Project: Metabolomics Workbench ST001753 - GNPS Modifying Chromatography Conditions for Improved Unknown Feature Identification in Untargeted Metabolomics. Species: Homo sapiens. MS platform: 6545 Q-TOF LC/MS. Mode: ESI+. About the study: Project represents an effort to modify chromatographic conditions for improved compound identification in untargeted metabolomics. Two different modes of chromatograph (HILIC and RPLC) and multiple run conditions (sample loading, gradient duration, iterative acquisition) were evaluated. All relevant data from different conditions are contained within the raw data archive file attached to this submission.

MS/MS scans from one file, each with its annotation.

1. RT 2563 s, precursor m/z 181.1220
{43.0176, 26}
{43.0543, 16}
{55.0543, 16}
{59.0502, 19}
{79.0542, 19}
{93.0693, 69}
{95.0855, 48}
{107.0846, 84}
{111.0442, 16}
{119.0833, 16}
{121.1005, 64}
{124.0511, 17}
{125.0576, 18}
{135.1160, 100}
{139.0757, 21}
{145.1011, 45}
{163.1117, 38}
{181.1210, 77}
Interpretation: [M+H]+, C11H16O2, CC1(C)CCCC2(C)OC(=O)C=C12, Dihydroactinidiolide [level 2]. (Benzofurans).
Annotated peaks: 43.0176: C2H3O+ | 43.0543: C3H7+ | 55.0543: C4H7+ | 79.0542: C6H7+ | 93.0693: C7H9+ | 95.0855: C7H11+ | 107.0846: C8H11+ | 111.0442: C6H7O2+ | 121.1005: C9H13+ | 135.1160: C10H15+ | 139.0757: C8H11O2+ | 145.1011: C11H13+ | 163.1117: C11H15O+ | 181.1210: C11H17O2+ precursor

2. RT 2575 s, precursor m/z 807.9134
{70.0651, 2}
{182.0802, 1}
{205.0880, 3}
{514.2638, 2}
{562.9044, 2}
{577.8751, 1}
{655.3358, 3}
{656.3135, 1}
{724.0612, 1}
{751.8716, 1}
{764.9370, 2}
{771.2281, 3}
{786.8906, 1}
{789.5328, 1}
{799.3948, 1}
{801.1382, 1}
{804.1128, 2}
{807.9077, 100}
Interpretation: Unassigned.

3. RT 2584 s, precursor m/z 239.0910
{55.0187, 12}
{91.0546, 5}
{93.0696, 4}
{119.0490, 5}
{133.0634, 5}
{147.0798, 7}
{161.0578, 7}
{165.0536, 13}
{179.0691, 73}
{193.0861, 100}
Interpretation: Likely formula C12H14O5 ([M+H]+, ion C12H15O5+). Estimated probability 0.79.
Ranked candidates for C12H14O5 [M+H]+: 40% 3-carboxy-4-methyl-5-propylene-2-furanpropanoic acid, CC=Cc1oc(CCC(=O)O)c(C(=O)O)c1C | 5% 3,4-dimethyl-5-carboxyethyl-2-furanacrylic acid, Cc1c(C=CC(=O)O)oc(CCC(=O)O)c1C | 55% not listed
Annotated peaks: 55.0187: C3H3O+ | 91.0546: C7H7+ | 93.0696: C7H9+ | 119.0490: C8H7O+ | 147.0798: C10H11O+ | 165.0536: C9H9O3+ | 179.0691: C10H11O3+ | 193.0861: C11H13O3+

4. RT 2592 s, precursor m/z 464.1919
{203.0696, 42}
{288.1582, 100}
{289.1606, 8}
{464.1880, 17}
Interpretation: Likely formula C23H29NO9 ([M+H]+, ion C23H30NO9+). Class: Organooxygen compounds. Estimated probability 0.97.
Ranked candidates for C23H29NO9 [M+H]+: 21% COc1cc(C=CC=CC(=O)N2CCCCC2)ccc1OC1OC(C(=O)O)C(O)C(O)C1O (in silico) | 3% COc1ccc(C=CC=CC(=O)N2CCCCC2)cc1OC1OC(C(=O)O)C(O)C(O)C1O (in silico) | 76% not listed
Annotated peaks: 203.0696: C12H11O3+ | 288.1582: C17H22NO3+ | 464.1880: C23H30NO9+ precursor

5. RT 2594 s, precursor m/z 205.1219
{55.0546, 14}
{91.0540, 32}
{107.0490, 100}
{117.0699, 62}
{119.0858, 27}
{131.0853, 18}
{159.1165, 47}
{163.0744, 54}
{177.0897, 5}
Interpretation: Composition C13H17O2+; not identified further. Class: Phenylpropanoic acids. Estimated probability 1.00.
Annotated peaks: 55.0546: C4H7+ | 91.0540: C7H7+ | 107.0490: C7H7O+ | 117.0699: C9H9+ | 119.0858: C9H11+ | 131.0853: C10H11+ | 159.1165: C12H15+ | 163.0744: C10H11O2+ | 177.0897: C11H13O2+

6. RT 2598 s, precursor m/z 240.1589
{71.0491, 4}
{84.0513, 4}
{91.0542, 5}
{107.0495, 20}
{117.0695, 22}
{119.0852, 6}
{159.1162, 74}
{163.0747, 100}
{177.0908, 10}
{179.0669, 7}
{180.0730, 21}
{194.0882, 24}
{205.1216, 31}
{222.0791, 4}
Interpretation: Level 3: C13H18O3 | [M+NH4]+ | 2-Hydroxyibuprofen or isomer | CC(C(=O)O)c1ccc(CC(C)(C)O)cc1. Belongs to Phenylpropanoids and polyketides / Phenylpropanoic acids.
Annotated peaks: 91.0542: C7H7+ | 107.0495: C7H7O+ | 117.0695: C9H9+ | 119.0852: C9H11+ | 159.1162: C12H15+ | 163.0747: C10H11O2+ | 205.1216: C13H17O2+

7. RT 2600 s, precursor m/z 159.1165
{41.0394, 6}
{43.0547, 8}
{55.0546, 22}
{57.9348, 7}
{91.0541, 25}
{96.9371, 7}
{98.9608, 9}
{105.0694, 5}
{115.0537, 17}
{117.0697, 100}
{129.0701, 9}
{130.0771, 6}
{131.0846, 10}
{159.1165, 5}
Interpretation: Composition C12H15+; not identified further. Estimated probability 0.99.
Annotated peaks: 41.0394: C3H5+ | 43.0547: C3H7+ | 55.0546: C4H7+ | 91.0541: C7H7+ | 105.0694: C8H9+ | 115.0537: C9H7+ | 117.0697: C9H9+ | 129.0701: C10H9+ | 131.0846: C10H11+ | 159.1165: C12H15+ precursor

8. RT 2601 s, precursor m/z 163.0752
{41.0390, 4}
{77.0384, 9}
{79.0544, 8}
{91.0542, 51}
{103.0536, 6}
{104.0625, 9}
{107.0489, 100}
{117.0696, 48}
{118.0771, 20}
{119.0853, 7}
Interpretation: Composition C10H11O2+; not identified further. Estimated probability 1.00.
Annotated peaks: 41.0390: C3H5+ | 77.0384: C6H5+ | 79.0544: C6H7+ | 91.0542: C7H7+ | 103.0536: C8H7+ | 107.0489: C7H7O+ | 117.0696: C9H9+ | 118.0771: C9H10+• | 119.0853: C9H11+

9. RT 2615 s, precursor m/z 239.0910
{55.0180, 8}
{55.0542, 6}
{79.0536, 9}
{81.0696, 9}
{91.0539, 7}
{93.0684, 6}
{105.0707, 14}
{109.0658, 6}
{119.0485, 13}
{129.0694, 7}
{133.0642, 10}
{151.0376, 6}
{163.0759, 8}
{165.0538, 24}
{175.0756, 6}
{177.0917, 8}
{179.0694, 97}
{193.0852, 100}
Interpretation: Likely formula C12H14O5 ([M+H]+, ion C12H15O5+). Estimated probability 0.77.
Ranked candidates for C12H14O5 [M+H]+: 40% 3-carboxy-4-methyl-5-propylene-2-furanpropanoic acid, CC=Cc1oc(CCC(=O)O)c(C(=O)O)c1C | 5% 3,4-dimethyl-5-carboxyethyl-2-furanacrylic acid, Cc1c(C=CC(=O)O)oc(CCC(=O)O)c1C | 55% not listed
Annotated peaks: 55.0180: C3H3O+ | 55.0542: C4H7+ | 79.0536: C6H7+ | 81.0696: C6H9+ | 91.0539: C7H7+ | 119.0485: C8H7O+ | 129.0694: C10H9+ | 133.0642: C9H9O+ | 163.0759: C10H11O2+ | 165.0538: C9H9O3+ | 175.0756: C11H11O2+ | 179.0694: C10H11O3+ | 193.0852: C11H13O3+

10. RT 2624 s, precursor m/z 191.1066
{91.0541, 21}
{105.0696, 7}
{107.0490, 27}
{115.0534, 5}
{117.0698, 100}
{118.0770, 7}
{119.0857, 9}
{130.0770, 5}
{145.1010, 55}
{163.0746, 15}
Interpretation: Composition C12H15O2+; not identified further. Possibly formed in the source. Estimated probability 1.00.
Annotated peaks: 91.0541: C7H7+ | 105.0696: C8H9+ | 107.0490: C7H7O+ | 115.0534: C9H7+ | 117.0698: C9H9+ | 119.0857: C9H11+ | 145.1010: C11H13+ | 163.0746: C10H11O2+

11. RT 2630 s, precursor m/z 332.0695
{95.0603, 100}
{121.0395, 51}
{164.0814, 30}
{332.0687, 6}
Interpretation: Putatively Piroxicam (C15H13N3O4S, [M+H]+): CN1C(C(O)=Nc2ccccn2)=C(O)c2ccccc2S1(=O)=O Ambiguous: COC(=O)Nc1nc2ccc(S(=O)(=O)c3ccccc3)cc2[nH]1 fits too. Class: Organoheterocyclic compounds > Benzothiazines.
Annotated peaks: 95.0603: C5H7N2+ | 121.0395: C6H5N2O+ | 164.0814: C8H10N3O+ | 332.0687: C15H14N3O4S+ precursor

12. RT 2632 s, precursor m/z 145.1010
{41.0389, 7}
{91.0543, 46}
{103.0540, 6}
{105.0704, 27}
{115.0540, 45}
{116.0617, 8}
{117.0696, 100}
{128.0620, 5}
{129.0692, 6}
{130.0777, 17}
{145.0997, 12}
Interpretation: Composition C11H13+; not identified further. Estimated probability 1.00.
Annotated peaks: 41.0389: C3H5+ | 91.0543: C7H7+ | 103.0540: C8H7+ | 105.0704: C8H9+ | 115.0540: C9H7+ | 117.0696: C9H9+ | 129.0692: C10H9+ | 130.0777: C10H10+• | 145.0997: C11H13+ precursor

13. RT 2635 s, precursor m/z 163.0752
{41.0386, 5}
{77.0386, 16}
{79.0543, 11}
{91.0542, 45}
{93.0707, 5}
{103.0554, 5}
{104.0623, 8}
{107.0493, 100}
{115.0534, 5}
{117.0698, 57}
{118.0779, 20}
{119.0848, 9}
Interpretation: Composition C10H11O2+; not identified further. Estimated probability 1.00.
Annotated peaks: 41.0386: C3H5+ | 77.0386: C6H5+ | 79.0543: C6H7+ | 91.0542: C7H7+ | 107.0493: C7H7O+ | 115.0534: C9H7+ | 117.0698: C9H9+ | 118.0779: C9H10+• | 119.0848: C9H11+

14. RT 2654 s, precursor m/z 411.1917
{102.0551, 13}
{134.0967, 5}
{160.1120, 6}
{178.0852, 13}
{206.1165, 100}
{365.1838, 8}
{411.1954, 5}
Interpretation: Quinaprilat, CC(NC(CCc1ccccc1)C(=O)O)C(=O)N1Cc2ccccc2CC1C(=O)O or a close isomer (C23H26N2O5, [M+H]+). Estimated probability 0.95.
Ranked candidates for C23H26N2O5 [M+H]+: 95% Quinaprilat, CC(NC(CCc1ccccc1)C(=O)O)C(=O)N1Cc2ccccc2CC1C(=O)O | 5% not listed
Annotated peaks: 102.0551: C4H8NO2+ | 134.0967: C9H12N+ | 160.1120: C11H14N+ | 178.0852: C10H12NO2+ | 206.1165: C12H16NO2+ | 365.1838: C22H25N2O3+ | 411.1954: C23H27N2O5+ precursor

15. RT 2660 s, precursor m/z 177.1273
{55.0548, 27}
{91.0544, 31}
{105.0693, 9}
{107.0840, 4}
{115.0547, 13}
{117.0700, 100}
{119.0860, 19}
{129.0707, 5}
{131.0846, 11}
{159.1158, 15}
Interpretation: Composition C12H17O+; not identified further. Estimated probability 1.00.
Annotated peaks: 55.0548: C4H7+ | 91.0544: C7H7+ | 105.0693: C8H9+ | 115.0547: C9H7+ | 117.0700: C9H9+ | 119.0860: C9H11+ | 131.0846: C10H11+ | 159.1158: C12H15+

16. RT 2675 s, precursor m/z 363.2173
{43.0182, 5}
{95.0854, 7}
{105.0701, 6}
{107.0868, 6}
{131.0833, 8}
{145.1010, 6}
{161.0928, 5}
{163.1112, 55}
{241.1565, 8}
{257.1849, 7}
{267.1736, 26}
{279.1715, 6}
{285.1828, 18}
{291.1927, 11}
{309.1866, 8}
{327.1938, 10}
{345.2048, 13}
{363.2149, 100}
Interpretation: Composition C21H31O5+; not identified further. Estimated probability 0.99.
Ranked candidates for C21H30O5 [M+H]+: 23% Hydrocortisone, CC12CCC(=O)C=C1CCC1C2C(O)CC2(C)C1CCC2(O)C(=O)CO | 8% 17,19,21-Trihydroxypregn-4-ene-3,20-dione, CC12CCC3C(CCC4=CC(=O)CCC43CO)C1CCC2(O)C(=O)CO | 4% CC12CCC(=O)C=C1CCC1C2C(O)CC2(C)C1CCC2(O)C(O)=CO | 65% not listed
Annotated peaks: 43.0182: C2H3O+ | 95.0854: C7H11+ | 105.0701: C8H9+ | 145.1010: C11H13+ | 163.1112: C11H15O+ | 267.1736: C19H23O+ | 327.1938: C21H27O3+ | 345.2048: C21H29O4+ | 363.2149: C21H31O5+ precursor

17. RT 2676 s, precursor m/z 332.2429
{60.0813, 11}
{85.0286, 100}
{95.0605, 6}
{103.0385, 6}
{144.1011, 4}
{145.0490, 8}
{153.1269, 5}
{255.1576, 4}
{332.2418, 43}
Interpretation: [M+H]+ of CAR 10:0;O, C17H33NO5 (rule-based lipid annotation).
Annotated peaks: 60.0813: C3H10N+ | 85.0286: C4H5O2+ | 103.0385: C4H7O3+ | 144.1011: C7H14NO2+ | 145.0490: C6H9O4+ | 153.1269: C10H17O+ | 255.1576: C14H23O4+ | 332.2418: C17H34NO5+ precursor

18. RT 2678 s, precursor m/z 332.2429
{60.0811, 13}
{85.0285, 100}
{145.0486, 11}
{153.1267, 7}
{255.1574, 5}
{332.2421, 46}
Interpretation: CAR 10:0;O, C17H33NO5, [M+H]+; acylcarnitine by its class-specific fragments.
Annotated peaks: 60.0811: C3H10N+ | 85.0285: C4H5O2+ | 145.0486: C6H9O4+ | 153.1267: C10H17O+ | 255.1574: C14H23O4+ | 332.2421: C17H34NO5+ precursor

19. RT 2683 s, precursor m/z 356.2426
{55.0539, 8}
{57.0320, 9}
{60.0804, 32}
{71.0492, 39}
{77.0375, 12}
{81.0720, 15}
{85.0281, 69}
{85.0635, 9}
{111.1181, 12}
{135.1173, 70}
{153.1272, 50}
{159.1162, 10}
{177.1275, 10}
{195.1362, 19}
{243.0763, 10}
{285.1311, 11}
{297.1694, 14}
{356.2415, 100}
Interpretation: Fragments are those of a acylcarnitine. Mass fits CAR 12:2;O, C19H33NO5, as [M+H]+.
Annotated peaks: 55.0539: C4H7+ | 60.0804: C3H10N+ | 71.0492: C4H7O+ | 77.0375: C6H5+ | 85.0281: C4H5O2+ | 135.1173: C10H15+ | 153.1272: C10H17O+ | 159.1162: C12H15+ | 177.1275: C12H17O+ | 297.1694: C16H25O5+ | 356.2415: C19H34NO5+ precursor

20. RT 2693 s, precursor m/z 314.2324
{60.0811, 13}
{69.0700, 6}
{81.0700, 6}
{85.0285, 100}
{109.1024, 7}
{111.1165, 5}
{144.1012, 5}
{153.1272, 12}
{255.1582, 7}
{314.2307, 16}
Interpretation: Lipid: CAR 10:1 (C17H31NO4, [M+H]+).
Annotated peaks: 60.0811: C3H10N+ | 69.0700: C5H9+ | 81.0700: C6H9+ | 85.0285: C4H5O2+ | 111.1165: C8H15+ | 144.1012: C7H14NO2+ | 153.1272: C10H17O+ | 255.1582: C14H23O4+ | 314.2307: C17H32NO4+ precursor

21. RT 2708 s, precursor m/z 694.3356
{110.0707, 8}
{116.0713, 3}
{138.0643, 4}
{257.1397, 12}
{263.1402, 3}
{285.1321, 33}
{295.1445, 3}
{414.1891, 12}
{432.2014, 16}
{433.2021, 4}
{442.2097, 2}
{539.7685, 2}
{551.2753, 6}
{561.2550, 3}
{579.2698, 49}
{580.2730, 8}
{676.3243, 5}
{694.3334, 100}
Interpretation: Likely formula C38H43N7O6 ([M+H]+, ion C38H44N7O6+). Class: Polypeptides. Estimated probability 0.98.
Annotated peaks: 110.0707: C5H8N3+ | 116.0713: C5H10NO2+ | 257.1397: C14H17N4O+ | 285.1321: C14H21O6+ | 295.1445: C18H19N2O2+ | 432.2014: C24H26N5O3+ | 676.3243: C38H42N7O5+ | 694.3334: C38H44N7O6+ precursor

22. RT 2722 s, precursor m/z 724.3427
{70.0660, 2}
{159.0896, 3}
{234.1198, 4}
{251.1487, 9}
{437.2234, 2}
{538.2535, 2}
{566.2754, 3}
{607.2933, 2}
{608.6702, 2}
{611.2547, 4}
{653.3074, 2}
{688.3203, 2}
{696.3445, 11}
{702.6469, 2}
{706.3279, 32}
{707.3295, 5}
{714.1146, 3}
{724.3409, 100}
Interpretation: Likely formula C34H45N9O9 ([M+H]+, ion C34H46N9O9+). Class: Carboxylic acids and derivatives. Estimated probability 0.90.
Ranked candidates for C34H45N9O9 [M+H]+: 6% CCC(C)C1NC(=O)C(Cc2cnc[nH]2)NC(=O)C(Cc2c[nH]c3ccccc23)NC(=O)C(CCC(=O)O)NC(=O)C(CO)NC(=O)C(C)NC1=O (in silico) | 4% CC(C)CC1NC(=O)C(C)NC(=O)C(CO)NC(=O)C(CCC(=O)O)NC(=O)C(Cc2c[nH]c3ccccc23)NC(=O)C(Cc2cnc[nH]2)NC1=O (in silico) | 90% not listed
Annotated peaks: 70.0660: C4H8N+ | 611.2547: C28H35N8O8+ | 688.3203: C34H42N9O7+ | 696.3445: C33H46N9O8+ | 706.3279: C34H44N9O8+ | 724.3409: C34H46N9O9+ precursor

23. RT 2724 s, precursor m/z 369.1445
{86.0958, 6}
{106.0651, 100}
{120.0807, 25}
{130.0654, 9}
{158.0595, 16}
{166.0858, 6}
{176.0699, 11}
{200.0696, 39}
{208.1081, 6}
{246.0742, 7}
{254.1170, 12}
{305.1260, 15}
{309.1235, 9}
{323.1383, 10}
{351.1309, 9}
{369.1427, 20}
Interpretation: Likely formula C20H20N2O5 ([M+H]+, ion C20H21N2O5+). Class: Carboxylic acids and derivatives. Estimated probability 0.98.
Ranked candidates for C20H20N2O5 [M+H]+: 13% O=C(O)CC(N=Cc1ccccc1)C(=O)NC(Cc1ccccc1)C(=O)O (in silico) | 5% O=C(O)CC1NC(c2ccccc2)N(C(Cc2ccccc2)C(=O)O)C1=O (in silico) | 82% not listed
Annotated peaks: 86.0958: C5H12N+ | 106.0651: C7H8N+ | 120.0807: C8H10N+ | 130.0654: C9H8N+ | 158.0595: C10H8NO+ | 166.0858: C9H12NO2+ | 176.0699: C10H10NO2+ | 200.0696: C12H10NO2+ | 254.1170: C16H16NO2+ | 305.1260: C16H19NO5+• | 309.1235: C18H17N2O3+ | 323.1383: C19H19N2O3+ | 369.1427: C20H21N2O5+ precursor

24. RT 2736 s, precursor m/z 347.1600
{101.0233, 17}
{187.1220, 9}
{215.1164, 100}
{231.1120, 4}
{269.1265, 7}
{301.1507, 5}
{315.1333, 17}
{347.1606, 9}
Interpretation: Likely formula C18H22N2O5 ([M+H]+, ion C18H23N2O5+). Estimated probability 0.88.
Annotated peaks: 101.0233: C4H5O3+ | 187.1220: C12H15N2+ | 215.1164: C13H15N2O+ | 231.1120: C13H15N2O2+ | 269.1265: C16H17N2O2+ | 315.1333: C17H19N2O4+ | 347.1606: C18H23N2O5+ precursor

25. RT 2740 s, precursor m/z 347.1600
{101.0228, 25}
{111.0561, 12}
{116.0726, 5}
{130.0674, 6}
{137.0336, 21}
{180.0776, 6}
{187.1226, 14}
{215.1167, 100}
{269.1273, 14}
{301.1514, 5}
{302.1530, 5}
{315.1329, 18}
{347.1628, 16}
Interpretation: Likely formula C18H22N2O5 ([M+H]+, ion C18H23N2O5+). Estimated probability 0.83.
Annotated peaks: 101.0228: C4H5O3+ | 137.0336: C6H5N2O2+ | 187.1226: C12H15N2+ | 215.1167: C13H15N2O+ | 269.1273: C16H17N2O2+ | 315.1329: C17H19N2O4+ | 347.1628: C18H23N2O5+ precursor

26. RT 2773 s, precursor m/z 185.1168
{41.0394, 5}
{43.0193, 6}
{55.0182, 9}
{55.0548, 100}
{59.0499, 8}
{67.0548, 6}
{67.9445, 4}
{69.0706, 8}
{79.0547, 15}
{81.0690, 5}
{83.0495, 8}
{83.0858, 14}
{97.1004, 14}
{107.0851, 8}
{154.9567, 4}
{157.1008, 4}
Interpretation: Composition C10H17O3+; not identified further. Estimated probability 1.00.
Ranked candidates for C10H18O4 [M+H-H2O]+: 21% COC(=O)CCCCCCCC(=O)O | 4% Sebacic acid, O=C(O)CCCCCCCCC(=O)O | 75% not listed
Annotated peaks: 41.0394: C3H5+ | 55.0182: C3H3O+ | 55.0548: C4H7+ | 59.0499: C3H7O+ | 67.0548: C5H7+ | 69.0706: C5H9+ | 79.0547: C6H7+ | 81.0690: C6H9+ | 83.0495: C5H7O+ | 83.0858: C6H11+ | 97.1004: C7H13+ | 107.0851: C8H11+

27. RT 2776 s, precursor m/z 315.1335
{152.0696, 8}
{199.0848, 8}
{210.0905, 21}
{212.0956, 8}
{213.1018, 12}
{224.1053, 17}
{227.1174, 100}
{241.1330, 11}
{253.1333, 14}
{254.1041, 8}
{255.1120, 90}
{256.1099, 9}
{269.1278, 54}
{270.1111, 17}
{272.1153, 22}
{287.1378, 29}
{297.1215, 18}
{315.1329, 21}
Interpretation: Likely formula C17H18N2O4 ([M+H]+, ion C17H19N2O4+). Class: Tetrapyrroles and derivatives. Estimated probability 0.94.
Ranked candidates for C17H18N2O4 [M+H]+: 18% C=CC1=C(C)C(=O)NC1=Cc1[nH]c(C=O)c(CCC(=O)O)c1C | 9% C=CC1=C(C)C(=Cc2[nH]c(C=O)c(CCC(=O)O)c2C)NC1=O | 73% not listed
Annotated peaks: 152.0696: C8H10NO2+ | 210.0905: C14H12NO+ | 213.1018: C13H13N2O+ | 227.1174: C14H15N2O+ | 241.1330: C15H17N2O+ | 253.1333: C16H17N2O+ | 255.1120: C15H15N2O2+ | 269.1278: C16H17N2O2+ | 270.1111: C16H16NO3+ | 272.1153: C15H16N2O3+• | 287.1378: C16H19N2O3+ | 297.1215: C17H17N2O3+ | 315.1329: C17H19N2O4+ precursor

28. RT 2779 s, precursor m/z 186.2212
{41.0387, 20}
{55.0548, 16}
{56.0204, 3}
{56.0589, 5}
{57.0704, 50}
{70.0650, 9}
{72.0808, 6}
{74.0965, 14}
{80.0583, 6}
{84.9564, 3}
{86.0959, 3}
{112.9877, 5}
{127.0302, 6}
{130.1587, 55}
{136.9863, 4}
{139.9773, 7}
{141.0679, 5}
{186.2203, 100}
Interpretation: Composition C12H28N+; not identified further. Class: Organonitrogen compounds. Estimated probability 1.00.
Annotated peaks: 41.0387: C3H5+ | 55.0548: C4H7+ | 57.0704: C4H9+ | 72.0808: C4H10N+ | 74.0965: C4H12N+ | 86.0959: C5H12N+ | 130.1587: C8H20N+ | 186.2203: C12H28N+ precursor

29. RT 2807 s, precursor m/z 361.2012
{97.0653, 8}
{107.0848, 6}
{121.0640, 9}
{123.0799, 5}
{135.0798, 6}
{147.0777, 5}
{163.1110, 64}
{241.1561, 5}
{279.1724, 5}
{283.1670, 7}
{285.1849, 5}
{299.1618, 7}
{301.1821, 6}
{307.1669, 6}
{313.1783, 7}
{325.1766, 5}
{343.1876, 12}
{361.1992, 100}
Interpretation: Formula C21H28O5, ion [M+H]+. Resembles Cortisone (CC12CCC(=O)C=C1CCC1C2C(=O)CC2(C)C1CCC2(O)C(=O)CO) but not peak for peak; possibly an isomer.
Annotated peaks: 97.0653: C6H9O+ | 107.0848: C8H11+ | 121.0640: C8H9O+ | 123.0799: C8H11O+ | 135.0798: C9H11O+ | 163.1110: C11H15O+ | 279.1724: C20H23O+ | 285.1849: C19H25O2+ | 313.1783: C20H25O3+ | 361.1992: C21H29O5+ precursor
